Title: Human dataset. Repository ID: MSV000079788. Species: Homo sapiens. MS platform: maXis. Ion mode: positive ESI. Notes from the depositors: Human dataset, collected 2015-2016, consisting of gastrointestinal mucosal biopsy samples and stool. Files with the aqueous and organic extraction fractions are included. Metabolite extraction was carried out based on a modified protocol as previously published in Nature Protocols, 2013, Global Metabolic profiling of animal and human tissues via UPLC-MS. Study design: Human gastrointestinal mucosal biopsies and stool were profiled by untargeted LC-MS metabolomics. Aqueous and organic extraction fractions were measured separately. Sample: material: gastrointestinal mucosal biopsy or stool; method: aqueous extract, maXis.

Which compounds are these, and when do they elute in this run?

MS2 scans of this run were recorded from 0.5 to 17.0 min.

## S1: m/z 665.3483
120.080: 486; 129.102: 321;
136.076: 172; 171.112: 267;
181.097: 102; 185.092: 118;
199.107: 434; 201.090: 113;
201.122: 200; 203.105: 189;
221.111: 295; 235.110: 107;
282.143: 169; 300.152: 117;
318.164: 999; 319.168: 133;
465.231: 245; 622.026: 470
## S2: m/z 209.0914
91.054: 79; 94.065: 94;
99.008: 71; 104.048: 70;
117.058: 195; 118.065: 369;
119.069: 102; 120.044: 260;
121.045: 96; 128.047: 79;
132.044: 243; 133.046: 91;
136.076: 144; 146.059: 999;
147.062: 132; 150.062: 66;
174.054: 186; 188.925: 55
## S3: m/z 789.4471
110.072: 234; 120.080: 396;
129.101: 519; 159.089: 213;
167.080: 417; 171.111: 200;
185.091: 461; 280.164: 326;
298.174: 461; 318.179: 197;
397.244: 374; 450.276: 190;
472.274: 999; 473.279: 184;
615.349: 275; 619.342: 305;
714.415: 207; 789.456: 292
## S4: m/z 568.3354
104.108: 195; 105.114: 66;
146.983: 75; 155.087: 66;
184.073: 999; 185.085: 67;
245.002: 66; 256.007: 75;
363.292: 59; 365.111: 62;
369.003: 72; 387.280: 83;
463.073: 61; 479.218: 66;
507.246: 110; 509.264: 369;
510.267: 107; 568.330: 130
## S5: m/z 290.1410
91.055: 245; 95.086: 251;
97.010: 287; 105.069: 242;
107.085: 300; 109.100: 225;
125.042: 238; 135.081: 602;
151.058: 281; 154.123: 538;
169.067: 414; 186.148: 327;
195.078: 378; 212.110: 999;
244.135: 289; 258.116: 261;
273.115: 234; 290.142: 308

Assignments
S1 (665.3483): C31H49N6O10+; most likely C31H48N6O10 as [M+H]+. No structure assigned. Observed at 4.0 min.
Assigned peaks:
136.076 = C8H10NO+
171.112 = C8H15N2O2+
181.097 = C9H13N2O2+
185.092 = C8H13N2O3+
199.107 = C9H15N2O3+
201.090 = C13H13O2+
201.122 = C9H17N2O3+
221.111 = C8H17N2O5+
235.110 = C17H15O+
282.143 = C13H20N3O4+
318.164 = C13H24N3O6+
S2 (209.0914): Formula C10H12N2O3, ion [M+H]+. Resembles Kynurenine (Nc1ccccc1C(=O)CC(N)C(=O)O) but not peak for peak; possibly an isomer. Observed at 0.6 min.
Assigned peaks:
91.054 = C7H7+ loss of C3H6N2O3
94.065 = C6H8N+ loss of C4H5NO3
99.008 = C4H3O3+ loss of C6H10N2
104.048 = C7H6N+ loss of C3H7NO3
118.065 = C8H8N+ loss of C2H5NO3
120.044 = C7H6NO+ loss of C3H7NO2
132.044 = C8H6NO+ loss of C2H7NO2
136.076 = C8H10NO+ loss of C2H3NO2
146.059 = C9H8NO+ loss of CH5NO2
174.054 = C10H8NO2+ loss of H2O + NH3
S3 (789.4471): C38H61N8O10+; most likely C38H60N8O10 as [M+H]+. No structure assigned. Observed at 4.8 min.
Assigned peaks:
110.072 = C5H8N3+
167.080 = C8H11N2O2+
171.111 = C8H15N2O2+
185.091 = C8H13N2O3+
280.164 = C14H22N3O3+
318.179 = C17H24N3O3+
714.415 = C36H56N7O8+ loss of C2H5NO2
789.456 = C38H61N8O10+ precursor
S4 (568.3354): Composition C28H52NNaO7P+; not identified further. Class: Glycerophospholipids. Another ion of the same compound would help confirm this. Observed at 8.8 min.
Assigned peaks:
104.108 = C5H14NO+
146.983 = C4H4O4P+
509.264 = C25H43NaO7P+ loss of C3H9N
568.330 = C28H52NNaO7P+ precursor
S5 (290.1410): C13H24NO4S+; most likely C13H23NO4S as [M+H]+. No structure assigned. Observed at 4.5 min.
Assigned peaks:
91.055 = C7H7+ loss of C6H17NO4S
95.086 = C7H11+ loss of C6H13NO4S
97.010 = C5H5S+ loss of C8H19NO4
105.069 = C8H9+ loss of C5H15NO4S
107.085 = C8H11+ loss of C5H13NO4S
109.100 = C8H13+ loss of C5H11NO4S
125.042 = C7H9S+ loss of C6H15NO4
135.081 = C9H11O+ loss of C4H13NO3S
151.058 = C9H11S+ loss of C4H13NO4
154.123 = C9H16NO+ loss of C4H8O3S
169.067 = C9H13OS+ loss of C4H11NO3
186.148 = C10H20NO2+ loss of C3H4O2S
212.110 = C11H18NOS+ loss of C2H6O3
244.135 = C12H22NO2S+ loss of CH2O2
258.116 = C12H20NO3S+ loss of CH4O
273.115 = C13H21O4S+ loss of NH3
290.142 = C13H24NO4S+ precursor
